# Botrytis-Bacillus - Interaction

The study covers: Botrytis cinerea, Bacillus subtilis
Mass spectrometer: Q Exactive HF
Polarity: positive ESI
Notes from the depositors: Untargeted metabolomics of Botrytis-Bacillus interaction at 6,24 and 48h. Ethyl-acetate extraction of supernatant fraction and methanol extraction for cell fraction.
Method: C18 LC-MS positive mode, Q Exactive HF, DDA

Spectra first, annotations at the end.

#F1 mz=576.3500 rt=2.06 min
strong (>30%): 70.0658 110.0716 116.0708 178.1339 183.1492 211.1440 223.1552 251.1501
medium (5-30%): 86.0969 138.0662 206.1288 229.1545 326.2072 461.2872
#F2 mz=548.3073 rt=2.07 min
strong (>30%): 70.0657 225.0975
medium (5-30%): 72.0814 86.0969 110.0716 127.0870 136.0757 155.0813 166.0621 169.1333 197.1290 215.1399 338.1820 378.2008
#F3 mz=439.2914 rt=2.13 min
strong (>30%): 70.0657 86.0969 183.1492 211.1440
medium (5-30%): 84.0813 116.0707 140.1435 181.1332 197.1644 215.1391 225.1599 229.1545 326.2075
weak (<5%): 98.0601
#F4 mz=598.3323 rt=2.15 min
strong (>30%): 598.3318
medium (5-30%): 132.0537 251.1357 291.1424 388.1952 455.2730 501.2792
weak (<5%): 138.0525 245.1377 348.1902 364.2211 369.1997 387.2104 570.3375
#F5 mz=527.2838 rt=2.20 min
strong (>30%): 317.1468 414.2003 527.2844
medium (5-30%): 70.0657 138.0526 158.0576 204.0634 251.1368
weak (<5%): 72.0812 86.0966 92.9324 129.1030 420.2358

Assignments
F1 (576.3500): C28H46N7O6+; most likely C28H45N7O6 as [M+H]+. No structure assigned. Class: Polypeptides.
Assigned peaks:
70.0658 C4H8N+
86.0969 C5H12N+
110.0716 C5H8N3+
116.0708 C5H10NO2+
138.0662 C6H8N3O+
178.1339 C10H16N3+
183.1492 C10H19N2O+
206.1288 C11H16N3O+
211.1440 C11H19N2O2+
229.1545 C11H21N2O3+
326.2072 C16H28N3O4+
461.2872 C23H37N6O4+
Ranked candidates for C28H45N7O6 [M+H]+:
CC(C)CC(NC(=O)C1CCCN1C(=O)C(CC(C)C)NC(=O)C(N)Cc1cnc[nH]1)C(=O)N1CCCC1C(=O)O, p=30%
CC(C)CC(N)C(=O)NC(Cc1cnc[nH]1)C(=O)N1CCCC1C(=O)NC(CC(C)C)C(=O)N1CCCC1C(=O)O (in silico), p=4%
something else, p=66%
F2 (548.3073): C27H42N5O7+; most likely C27H41N5O7 as [M+H]+. No structure assigned. Class: Polypeptides. (p = 0.96).
Assigned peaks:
70.0657 C4H8N+
72.0814 C4H10N+
86.0969 C5H12N+
110.0716 C5H8N3+
127.0870 C6H11N2O+
136.0757 C8H10NO+
155.0813 C7H11N2O2+
166.0621 C7H8N3O2+
169.1333 C9H17N2O+
197.1290 C10H17N2O2+
215.1399 C10H19N2O3+
338.1820 C15H24N5O4+
F3 (439.2914): C22H39N4O5+; most likely C22H38N4O5 as [M+H]+. No structure assigned. Class: Polypeptides.
Assigned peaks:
70.0657 C4H8N+
84.0813 C5H10N+
86.0969 C5H12N+
98.0601 C5H8NO+
116.0707 C5H10NO2+
140.1435 C9H18N+
181.1332 C10H17N2O+
183.1492 C10H19N2O+
197.1644 C11H21N2O+
211.1440 C11H19N2O2+
215.1391 C10H19N2O3+
225.1599 C12H21N2O2+
229.1545 C11H21N2O3+
326.2075 C16H28N3O4+
Ranked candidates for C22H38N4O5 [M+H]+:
CC(C)CC(N)C(=O)N1CCCC1C(=O)N1CCCC1C(=O)NC(CC(C)C)C(=O)O, p=4%
CCC(C)C(NC(=O)C1CCCN1C(=O)C1CCCN1C(=O)C(N)CC(C)C)C(=O)O (in silico), p=4%
CCC(C)C(N)C(=O)N1CCCC1C(=O)N1CCCC1C(=O)NC(C(=O)O)C(C)CC (in silico), p=3%
CCC(C)C(N)C(=O)N1CCCC1C(=O)N1CCCC1C(=O)NC(CC(C)C)C(=O)O (in silico), p=3%
something else, p=86%
F4 (598.3323): C28H45N7NaO6+; most likely C28H45N7O6 as [M+Na]+. No structure assigned. Class: Polypeptides.
Assigned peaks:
132.0537 C5H7N3Na+
251.1357 C8H19N4O5+
364.2211 C17H31N3NaO4+
369.1997 C16H30N2NaO6+
501.2792 C23H38N6NaO5+
570.3375 C27H45N7NaO5+
598.3318 C28H45N7NaO6+ precursor
Ranked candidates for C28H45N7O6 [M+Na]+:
CC(C)CC(NC(=O)C1CCCN1C(=O)C(CC(C)C)NC(=O)C(N)Cc1cnc[nH]1)C(=O)N1CCCC1C(=O)O, p=30%
CCC(C)C(NC(=O)C1CCCN1C(=O)C(NC(=O)C(N)Cc1cnc[nH]1)C(C)CC)C(=O)N1CCCC1C(=O)O (in silico), p=4%
something else, p=66%
F5 (527.2838): C26H40N4NaO6+; most likely C26H40N4O6 as [M+Na]+. No structure assigned. (p = 0.98).
Assigned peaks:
70.0657 C4H8N+
86.0966 C5H12N+
138.0526 C5H9NNaO2+
158.0576 C8H9NNaO+
204.0634 C9H11NNaO3+
251.1368 C11H20N2NaO3+
414.2003 C20H29N3NaO5+
527.2844 C26H40N4NaO6+ precursor
Ranked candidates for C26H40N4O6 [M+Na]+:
CCC(C)C(NC(=O)C1CCCN1C(=O)C(NC(=O)C(N)Cc1ccc(O)cc1)C(C)CC)C(=O)O, p=12%
CCC(C)C(NC(=O)C1CCCN1C(=O)C(CC(C)C)NC(=O)C(N)Cc1ccc(O)cc1)C(=O)O (in silico), p=3%
something else, p=85%
